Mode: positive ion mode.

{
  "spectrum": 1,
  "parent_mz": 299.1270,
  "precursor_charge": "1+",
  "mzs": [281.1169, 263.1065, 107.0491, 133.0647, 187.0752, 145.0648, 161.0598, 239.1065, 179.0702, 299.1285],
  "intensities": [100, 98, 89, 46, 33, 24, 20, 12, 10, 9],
  "annotation": ["C18H17O3+", "C18H15O2+", "C7H7O+ (piece *Cc1cccc(O)c1)", "C9H9O+", "C12H11O2+", "C10H9O+", "C10H9O2+", "C16H15O2+", "C10H11O3+", "precursor"]
}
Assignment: Level 2: Enterolactone | C18H18O4 | [M+H]+ | O=C1OCC(Cc2cccc(O)c2)C1Cc1cccc(O)c1. Retention 3.3 min.

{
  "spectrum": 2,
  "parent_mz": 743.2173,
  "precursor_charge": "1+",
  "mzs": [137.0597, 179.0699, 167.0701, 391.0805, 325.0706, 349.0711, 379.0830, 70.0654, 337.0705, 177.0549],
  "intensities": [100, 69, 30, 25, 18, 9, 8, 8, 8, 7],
  "annotation": ["C8H9O2+", "C10H11O3+", "C9H11O3+", "C22H15O7+", "C18H13O6+", "C20H13O6+", "", "", "C19H13O6+", "C10H9O3+"]
}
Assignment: Ion C36H39O17+, likely [M+H]+ of C36H38O17; structure open. Class: Flavonoids. (p = 0.96). Retention 3.3 min.
Candidates for C36H38O17 [M+H]+, with the chance of each: COc1cc(CCC(=O)OC2C(c3c(O)c(C4OC(CO)C(O)C(O)C4O)c(O)c4c(=O)cc(-c5ccc(O)cc5)oc34)OCC(O)C2O)ccc1O (in silico): 0.08; COc1cc(CCC(=O)OC2C(c3c(O)c(C4OC(CO)C(O)C(O)C4O)c4oc(-c5ccc(O)cc5)cc(=O)c4c3O)OCC(O)C2O)ccc1O (in silico): 0.05; none of these: 0.87

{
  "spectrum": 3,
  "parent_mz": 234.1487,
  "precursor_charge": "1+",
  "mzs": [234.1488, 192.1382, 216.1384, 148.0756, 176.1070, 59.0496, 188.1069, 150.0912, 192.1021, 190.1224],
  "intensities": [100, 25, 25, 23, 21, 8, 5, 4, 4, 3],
  "annotation": ["precursor", "C12H18NO+", "C14H18NO+", "C9H10NO+", "C11H14NO+", "C3H7O+", "C12H14NO+", "C9H12NO+", "C11H14NO2+", "C12H16NO+"]
}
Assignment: Composition C14H20NO2+; not identified further. (p = 0.97). Retention 3.3 min.

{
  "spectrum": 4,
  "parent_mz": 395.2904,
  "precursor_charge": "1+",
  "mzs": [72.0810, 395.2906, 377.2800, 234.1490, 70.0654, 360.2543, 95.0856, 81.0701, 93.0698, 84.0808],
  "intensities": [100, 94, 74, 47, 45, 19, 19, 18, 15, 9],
  "annotation": ["C4H10N+", "precursor", "C22H37N2O3+", "C14H20NO2+", "C4H8N+", "C22H34NO3+", "C7H11+", "C6H9+", "C7H9+", "C5H10N+"]
}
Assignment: Ion C22H39N2O4+, likely [M+H]+ of C22H38N2O4; structure open. (p = 0.90). Retention 3.3 min.

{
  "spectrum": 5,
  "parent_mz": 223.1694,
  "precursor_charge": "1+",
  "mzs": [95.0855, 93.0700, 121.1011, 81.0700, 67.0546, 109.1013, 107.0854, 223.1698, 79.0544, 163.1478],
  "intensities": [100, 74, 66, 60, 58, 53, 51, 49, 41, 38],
  "annotation": ["C7H11+", "C7H9+", "C9H13+", "C6H9+", "C5H7+", "C8H13+", "C8H11+", "precursor", "C6H7+", "C12H19+"]
}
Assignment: Composition C14H23O2+; not identified further. (p = 1.00). Retention 3.3 min.

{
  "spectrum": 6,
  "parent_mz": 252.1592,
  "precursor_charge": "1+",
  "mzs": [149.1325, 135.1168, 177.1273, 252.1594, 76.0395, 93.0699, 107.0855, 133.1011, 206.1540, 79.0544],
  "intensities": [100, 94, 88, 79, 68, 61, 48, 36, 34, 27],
  "annotation": ["C11H17+", "C10H15+", "C12H17O+", "precursor", "C2H6NO2+", "C7H9+", "C8H11+", "C10H13+", "C13H20NO+", "C6H7+"]
}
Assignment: Composition C14H22NO3+; not identified further. (p = 0.99). Retention 3.3 min.

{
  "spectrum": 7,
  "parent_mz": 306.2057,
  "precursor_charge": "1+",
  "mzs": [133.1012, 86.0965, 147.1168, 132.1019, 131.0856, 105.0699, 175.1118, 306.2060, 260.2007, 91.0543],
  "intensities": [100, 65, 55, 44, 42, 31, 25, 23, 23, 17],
  "annotation": ["C10H13+", "C5H12N+", "C11H15+", "C6H14NO2+", "C10H11+", "C8H9+", "C12H15O+", "precursor", "C17H26NO+", "C7H7+"]
}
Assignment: Composition C18H28NO3+; not identified further. (p = 1.00). Retention 3.3 min.

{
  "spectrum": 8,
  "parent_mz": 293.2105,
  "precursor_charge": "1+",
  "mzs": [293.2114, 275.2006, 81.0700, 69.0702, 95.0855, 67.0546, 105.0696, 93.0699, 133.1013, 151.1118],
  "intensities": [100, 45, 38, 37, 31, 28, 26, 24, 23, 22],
  "annotation": ["precursor", "C18H27O2+", "C6H9+", "C5H9+", "C7H11+", "C5H7+", "C8H9+", "C7H9+", "C10H13+", "C10H15O+"]
}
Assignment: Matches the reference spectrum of FA 18:2;O3: C18H32O5, ion [M+H-2H2O]+. Retention 3.3 min.

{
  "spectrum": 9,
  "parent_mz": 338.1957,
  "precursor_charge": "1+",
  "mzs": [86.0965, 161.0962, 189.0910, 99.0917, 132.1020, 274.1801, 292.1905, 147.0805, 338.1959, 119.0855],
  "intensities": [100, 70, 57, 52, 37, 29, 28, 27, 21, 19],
  "annotation": ["C5H12N+", "C11H13O+", "C12H13O2+", "", "C6H14NO2+", "C17H24NO2+", "C17H26NO3+", "C10H11O+", "precursor", "C9H11+"]
}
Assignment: Composition C18H28NO5+; not identified further. (p = 1.00). Retention 3.3 min.

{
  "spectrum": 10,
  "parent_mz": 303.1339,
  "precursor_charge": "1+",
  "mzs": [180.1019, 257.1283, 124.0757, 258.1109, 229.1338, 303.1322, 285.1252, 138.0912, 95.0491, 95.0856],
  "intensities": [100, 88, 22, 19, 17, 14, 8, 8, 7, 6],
  "annotation": ["C10H14NO2+", "C15H17N2O2+", "C7H10NO+", "", "C14H17N2O+", "precursor", "", "C8H12NO+", "C6H7O+", "C7H11+"]
}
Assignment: Formula C16H18N2O4 ([M+H]+), rings plus double bonds: 9. No structure assigned. Retention 3.4 min.

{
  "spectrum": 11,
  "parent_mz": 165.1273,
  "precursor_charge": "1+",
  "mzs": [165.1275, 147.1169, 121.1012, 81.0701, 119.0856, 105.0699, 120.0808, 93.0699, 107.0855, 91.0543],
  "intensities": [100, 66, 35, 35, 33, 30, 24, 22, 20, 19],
  "annotation": ["precursor", "C11H15+", "C9H13+", "C6H9+", "C9H11+", "C8H9+", "", "C7H9+", "C8H11+", "C7H7+"]
}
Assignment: Level 4: C11H17O+. Retention 3.4 min.

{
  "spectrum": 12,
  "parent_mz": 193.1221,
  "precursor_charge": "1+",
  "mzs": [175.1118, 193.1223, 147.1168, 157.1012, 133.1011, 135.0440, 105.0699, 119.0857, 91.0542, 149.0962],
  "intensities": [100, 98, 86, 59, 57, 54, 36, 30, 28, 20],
  "annotation": ["C12H15O+", "precursor", "C11H15+", "C12H13+", "C10H13+", "C8H7O2+", "C8H9+", "C9H11+", "C7H7+", "C10H13O+"]
}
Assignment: Composition C12H17O2+; not identified further. (p = 1.00). Retention 3.4 min.

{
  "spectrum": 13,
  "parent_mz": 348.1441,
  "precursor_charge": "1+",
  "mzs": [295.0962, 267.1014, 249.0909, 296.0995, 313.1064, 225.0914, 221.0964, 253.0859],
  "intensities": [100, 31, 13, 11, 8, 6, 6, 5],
  "annotation": ["C18H15O4+", "C17H15O3+", "C17H13O2+", "", "C18H17O5+", "C15H13O2+", "C16H13O+", "C16H13O3+"]
}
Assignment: Composition C18H22NO6+; not identified further. (p = 0.99). Retention 3.4 min.

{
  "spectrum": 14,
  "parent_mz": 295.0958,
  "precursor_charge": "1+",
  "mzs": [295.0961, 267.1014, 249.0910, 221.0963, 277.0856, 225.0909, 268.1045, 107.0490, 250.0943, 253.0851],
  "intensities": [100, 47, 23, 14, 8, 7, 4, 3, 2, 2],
  "annotation": ["precursor", "C17H15O3+", "C17H13O2+", "C16H13O+", "C18H13O3+", "C15H13O2+", "", "C7H7O+", "", "C16H13O3+"]
}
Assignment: Composition C18H15O4+; not identified further. (p = 1.00). Retention 3.4 min.

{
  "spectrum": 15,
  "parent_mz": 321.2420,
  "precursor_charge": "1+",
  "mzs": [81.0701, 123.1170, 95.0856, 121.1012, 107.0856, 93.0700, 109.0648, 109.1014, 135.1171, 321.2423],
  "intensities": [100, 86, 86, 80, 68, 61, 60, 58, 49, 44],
  "annotation": ["C6H9+", "C9H15+", "C7H11+", "C9H13+", "C8H11+", "C7H9+", "C7H9O+", "C8H13+", "C10H15+", "precursor"]
}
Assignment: Composition C20H33O3+; not identified further. (p = 1.00). Retention 3.4 min.

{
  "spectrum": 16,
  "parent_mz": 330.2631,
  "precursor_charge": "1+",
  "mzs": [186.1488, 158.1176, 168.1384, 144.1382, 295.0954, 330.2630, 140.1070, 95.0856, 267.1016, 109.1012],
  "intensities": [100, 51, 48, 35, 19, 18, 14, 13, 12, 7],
  "annotation": ["C10H20NO2+", "C8H16NO2+", "C10H18NO+", "C8H18NO+", "", "precursor", "C8H14NO+", "C7H11+", "", "C8H13+"]
}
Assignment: Composition C18H36NO4+; not identified further. (p = 0.97). Retention 3.4 min.

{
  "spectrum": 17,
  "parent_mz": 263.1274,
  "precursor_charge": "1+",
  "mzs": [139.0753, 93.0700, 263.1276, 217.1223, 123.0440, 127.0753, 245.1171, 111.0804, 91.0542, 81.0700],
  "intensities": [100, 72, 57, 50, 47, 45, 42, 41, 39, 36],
  "annotation": ["C8H11O2+", "C7H9+", "precursor", "C14H17O2+", "C7H7O2+", "C7H11O2+", "C15H17O3+", "C7H11O+", "C7H7+", "C6H9+"]
}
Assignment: Formula only (level 4): ion C15H19O4+; adduct uncertain. Retention 3.4 min.

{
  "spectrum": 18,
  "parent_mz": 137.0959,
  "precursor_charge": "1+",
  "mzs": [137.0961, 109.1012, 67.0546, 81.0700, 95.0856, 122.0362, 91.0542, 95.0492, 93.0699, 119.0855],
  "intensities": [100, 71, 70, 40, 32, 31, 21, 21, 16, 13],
  "annotation": ["precursor", "C8H13+", "C5H7+", "C6H9+", "C7H11+", "", "C7H7+", "C6H7O+", "C7H9+", "C9H11+"]
}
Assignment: Composition C9H13O+; not identified further. (p = 1.00). Retention 3.5 min.

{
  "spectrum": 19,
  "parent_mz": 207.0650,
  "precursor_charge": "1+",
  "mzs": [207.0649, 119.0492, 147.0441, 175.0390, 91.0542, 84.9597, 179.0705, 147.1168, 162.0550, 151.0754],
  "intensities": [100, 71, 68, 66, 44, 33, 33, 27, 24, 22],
  "annotation": ["precursor", "C8H7O+", "C9H7O2+", "C10H7O3+", "C7H7+", "", "C10H11O3+", "", "", "C9H11O2+"]
}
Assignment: Composition C11H11O4+; not identified further. Another ion of the same compound would help confirm this. (p = 0.94). Retention 3.5 min.

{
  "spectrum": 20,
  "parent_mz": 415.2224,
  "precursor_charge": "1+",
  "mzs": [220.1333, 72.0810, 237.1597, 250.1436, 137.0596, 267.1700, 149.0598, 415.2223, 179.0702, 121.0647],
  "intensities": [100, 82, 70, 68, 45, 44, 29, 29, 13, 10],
  "annotation": ["C13H18NO2+", "C4H10N+", "C13H21N2O2+", "C14H20NO3+", "C8H9O2+", "C14H23N2O3+", "C9H9O2+", "precursor", "C10H11O3+", "C8H9O+"]
}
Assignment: Ion C23H31N2O5+, likely [M+H]+ of C23H30N2O5; structure open. (p = 0.97). Retention 3.5 min.
Candidates for C23H30N2O5 [M+H]+, with the chance of each: COc1cc(CCC(=O)NCCCCNC(=O)CCc2ccc(O)cc2)ccc1O (in silico): 0.20; none of these: 0.80

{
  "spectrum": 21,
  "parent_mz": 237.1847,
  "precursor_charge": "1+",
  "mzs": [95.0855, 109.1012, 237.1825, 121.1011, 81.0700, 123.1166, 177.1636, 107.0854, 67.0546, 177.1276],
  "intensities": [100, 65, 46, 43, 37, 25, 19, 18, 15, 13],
  "annotation": ["C7H11+", "C8H13+", "precursor", "C9H13+", "C6H9+", "C9H15+", "C13H21+", "C8H11+", "C5H7+", "C12H17O+"]
}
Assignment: Ion C15H25O2+, likely [M+H]+ of C15H24O2; structure open. (p = 0.86). Retention 3.5 min.

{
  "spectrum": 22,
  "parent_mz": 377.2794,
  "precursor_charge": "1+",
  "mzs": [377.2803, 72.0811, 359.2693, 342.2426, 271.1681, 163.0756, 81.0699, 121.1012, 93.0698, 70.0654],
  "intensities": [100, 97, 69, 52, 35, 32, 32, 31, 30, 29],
  "annotation": ["precursor", "C4H10N+", "C22H35N2O2+", "C22H32NO2+", "", "C10H11O2+", "C6H9+", "C9H13+", "C7H9+", "C4H8N+"]
}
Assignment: Ion C22H37N2O3+, likely [M+H]+ of C22H36N2O3; structure open. (p = 0.92). Retention 3.5 min.

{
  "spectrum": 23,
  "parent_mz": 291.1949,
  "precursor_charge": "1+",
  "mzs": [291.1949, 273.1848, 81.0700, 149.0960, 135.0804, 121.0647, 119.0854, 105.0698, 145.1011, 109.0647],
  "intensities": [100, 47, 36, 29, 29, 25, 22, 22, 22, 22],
  "annotation": ["precursor", "C18H25O2+", "C6H9+", "C10H13O+", "C9H11O+", "C8H9O+", "C9H11+", "C8H9+", "C11H13+", "C7H9O+"]
}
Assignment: Composition C18H27O3+; not identified further. (p = 1.00). Retention 3.5 min.

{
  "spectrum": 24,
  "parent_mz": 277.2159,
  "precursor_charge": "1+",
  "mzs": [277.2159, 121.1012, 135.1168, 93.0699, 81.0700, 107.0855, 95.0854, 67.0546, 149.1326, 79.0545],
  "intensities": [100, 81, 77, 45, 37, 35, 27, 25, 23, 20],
  "annotation": ["precursor", "C9H13+", "C10H15+", "C7H9+", "C6H9+", "C8H11+", "C7H11+", "C5H7+", "C11H17+", "C6H7+"]
}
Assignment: Composition C18H29O2+; not identified further. (p = 1.00). Retention 3.5 min.

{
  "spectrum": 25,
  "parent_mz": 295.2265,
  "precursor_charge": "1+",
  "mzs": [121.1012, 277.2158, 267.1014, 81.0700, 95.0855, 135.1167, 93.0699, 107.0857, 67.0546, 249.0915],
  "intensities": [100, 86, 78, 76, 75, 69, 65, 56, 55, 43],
  "annotation": ["C9H13+", "C18H29O2+", "", "C6H9+", "C7H11+", "C10H15+", "C7H9+", "C8H11+", "C5H7+", ""]
}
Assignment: Composition C18H31O3+; not identified further. (p = 1.00). Retention 3.5 min.

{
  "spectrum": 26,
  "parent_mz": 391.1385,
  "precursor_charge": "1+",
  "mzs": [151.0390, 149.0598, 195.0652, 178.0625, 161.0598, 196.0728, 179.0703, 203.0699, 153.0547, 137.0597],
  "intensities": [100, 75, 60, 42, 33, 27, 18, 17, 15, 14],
  "annotation": ["C8H7O3+", "C9H9O2+", "C10H11O4+", "C10H10O3+•", "C10H9O2+", "C10H12O4+•", "C10H11O3+", "C12H11O3+", "C8H9O3+", "C8H9O2+"]
}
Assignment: Composition C20H23O8+; not identified further. (p = 1.00). Retention 3.5 min.

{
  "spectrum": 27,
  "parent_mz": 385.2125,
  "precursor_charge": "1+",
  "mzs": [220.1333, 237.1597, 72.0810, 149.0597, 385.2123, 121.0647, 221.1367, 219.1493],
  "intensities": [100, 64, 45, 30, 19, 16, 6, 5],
  "annotation": ["C13H18NO2+", "C13H21N2O2+", "C4H10N+", "C9H9O2+", "precursor", "C8H9O+", "", "C13H19N2O+"]
}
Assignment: Composition C22H29N2O4+; not identified further. (p = 0.98). Retention 3.5 min.

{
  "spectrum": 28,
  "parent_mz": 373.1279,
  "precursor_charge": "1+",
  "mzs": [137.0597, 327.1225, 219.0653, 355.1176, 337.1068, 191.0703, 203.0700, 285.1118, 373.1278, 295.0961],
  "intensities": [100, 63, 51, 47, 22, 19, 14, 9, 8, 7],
  "annotation": ["C8H9O2+", "C19H19O5+", "C12H11O4+", "C20H19O6+", "C20H17O5+", "C11H11O3+", "C12H11O3+", "C17H17O4+", "precursor", "C18H15O4+"]
}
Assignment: Composition C20H21O7+; not identified further. (p = 1.00). Retention 3.5 min.

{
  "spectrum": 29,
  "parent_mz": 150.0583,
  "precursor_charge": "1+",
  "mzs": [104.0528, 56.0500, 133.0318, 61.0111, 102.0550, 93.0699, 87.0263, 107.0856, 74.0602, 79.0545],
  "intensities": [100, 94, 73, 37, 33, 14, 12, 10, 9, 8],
  "annotation": ["C4H10NS+", "C3H6N+", "C5H9O2S+", "C2H5S+", "C4H8NO2+", "", "C4H7S+", "", "C3H8NO+", ""]
}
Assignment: [M+H]+ of Methionine (C5H11NO2S); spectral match. CSCCC(N)C(=O)O. Retention 3.5 min.

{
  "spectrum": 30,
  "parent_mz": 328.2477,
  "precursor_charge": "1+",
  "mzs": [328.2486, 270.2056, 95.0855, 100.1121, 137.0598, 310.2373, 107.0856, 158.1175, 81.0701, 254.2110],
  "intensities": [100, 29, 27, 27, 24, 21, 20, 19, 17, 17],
  "annotation": ["precursor", "C15H28NO3+", "C7H11+", "C6H14N+", "C8H9O2+", "C18H32NO3+", "C8H11+", "C8H16NO2+", "C6H9+", "C15H28NO2+"]
}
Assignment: Composition C18H34NO4+; not identified further. (p = 0.93). Retention 3.5 min.

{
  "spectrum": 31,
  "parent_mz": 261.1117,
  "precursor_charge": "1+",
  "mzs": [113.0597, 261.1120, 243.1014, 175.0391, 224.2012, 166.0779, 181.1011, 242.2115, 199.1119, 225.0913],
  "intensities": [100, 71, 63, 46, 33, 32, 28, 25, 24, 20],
  "annotation": ["C6H9O2+", "precursor", "C15H15O3+", "C10H7O3+", "", "C13H10+•", "C14H13+", "", "C14H15O+", "C15H13O2+"]
}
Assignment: The ion is best explained as C15H17O4+. Retention 3.5 min.

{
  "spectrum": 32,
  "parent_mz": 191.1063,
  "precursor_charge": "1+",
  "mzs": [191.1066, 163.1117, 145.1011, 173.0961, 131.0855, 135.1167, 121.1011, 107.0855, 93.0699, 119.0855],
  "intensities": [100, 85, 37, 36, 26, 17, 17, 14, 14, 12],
  "annotation": ["precursor", "C11H15O+", "C11H13+", "C12H13O+", "C10H11+", "C10H15+", "C9H13+", "C8H11+", "C7H9+", "C9H11+"]
}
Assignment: Composition C12H15O2+; not identified further. (p = 1.00). Retention 3.5 min.

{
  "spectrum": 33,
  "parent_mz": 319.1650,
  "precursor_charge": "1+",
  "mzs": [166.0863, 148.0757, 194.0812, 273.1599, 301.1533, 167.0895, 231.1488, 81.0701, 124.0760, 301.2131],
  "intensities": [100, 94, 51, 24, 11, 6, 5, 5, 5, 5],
  "annotation": ["C9H12NO2+", "C9H10NO+", "C10H12NO3+", "C16H21N2O2+", "C17H21N2O3+", "", "C14H19N2O+", "C6H9+", "C7H10NO+", ""]
}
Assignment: Composition C17H23N2O4+; not identified further. (p = 1.00). Retention 3.5 min.

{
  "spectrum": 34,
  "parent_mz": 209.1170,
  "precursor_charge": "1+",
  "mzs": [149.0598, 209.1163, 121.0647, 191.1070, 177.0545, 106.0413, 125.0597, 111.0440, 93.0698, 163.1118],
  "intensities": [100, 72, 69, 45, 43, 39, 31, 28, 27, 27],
  "annotation": ["C9H9O2+", "precursor", "C8H9O+", "C12H15O2+", "", "C7H6O+•", "C7H9O2+", "C6H7O2+", "C7H9+", "C11H15O+"]
}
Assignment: Composition C12H17O3+; not identified further. (p = 0.99). Retention 3.5 min.

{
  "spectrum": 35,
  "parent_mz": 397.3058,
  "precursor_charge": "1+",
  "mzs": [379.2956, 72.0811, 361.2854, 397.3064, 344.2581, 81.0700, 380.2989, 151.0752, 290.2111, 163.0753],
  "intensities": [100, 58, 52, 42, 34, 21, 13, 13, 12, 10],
  "annotation": ["C22H39N2O3+", "C4H10N+", "C22H37N2O2+", "precursor", "C22H34NO2+", "C6H9+", "", "C9H11O2+", "", "C10H11O2+"]
}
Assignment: Composition C22H41N2O4+; not identified further. (p = 0.97). Retention 3.5 min.

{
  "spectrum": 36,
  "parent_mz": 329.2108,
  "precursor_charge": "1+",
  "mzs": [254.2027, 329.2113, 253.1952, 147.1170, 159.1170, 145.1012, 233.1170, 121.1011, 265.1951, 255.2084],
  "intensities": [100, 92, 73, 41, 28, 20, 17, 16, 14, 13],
  "annotation": ["C19H26+•", "precursor", "C19H25+", "C11H15+", "C12H15+", "C11H13+", "C14H17O3+", "C9H13+", "C20H25+", ""]
}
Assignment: Composition C21H29O3+; not identified further. Class: Steroids and steroid derivatives. (p = 1.00). Retention 3.6 min.

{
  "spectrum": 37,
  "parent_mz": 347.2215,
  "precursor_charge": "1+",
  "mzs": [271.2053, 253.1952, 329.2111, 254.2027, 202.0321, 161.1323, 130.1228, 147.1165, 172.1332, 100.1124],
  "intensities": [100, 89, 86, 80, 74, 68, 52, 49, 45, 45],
  "annotation": ["C19H27O+", "C19H25+", "C21H29O3+", "C19H26+•", "", "C12H17+", "", "C11H15+", "", ""]
}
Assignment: Composition C21H31O4+; not identified further. (p = 0.99). Retention 3.6 min.

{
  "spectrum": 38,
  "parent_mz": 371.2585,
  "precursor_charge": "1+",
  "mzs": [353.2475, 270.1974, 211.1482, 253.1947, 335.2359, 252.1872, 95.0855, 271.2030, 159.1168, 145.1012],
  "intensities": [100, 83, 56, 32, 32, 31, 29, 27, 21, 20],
  "annotation": ["C24H33O2+", "", "C16H19+", "C19H25+", "C24H31O+", "C19H24+•", "C7H11+", "", "C12H15+", "C11H13+"]
}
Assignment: Level 3: related to the [M+H-2H2O]+ ion of 3a,4b,7a-trihydroxy-5b-cholanoic acid, CC(CCC(=O)O)C1CCC2C3C(O)CC4C(O)C(O)CCC4(C)C3CCC12C, with -H2 (-2.0157 Da). That gives C24H35O3+. The scaffold is a hypothesis. Retention 3.6 min.

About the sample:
Species: Homo sapiens
MS platform: Q Exactive
Preparation in this study: Fecal samples resuspended in 5 or 50 percent ACN or MeOH; Q Exactive LC-MS/MS.
Material: feces
Extract: 5% acetonitrile
Project: Fecal characterization test dataset
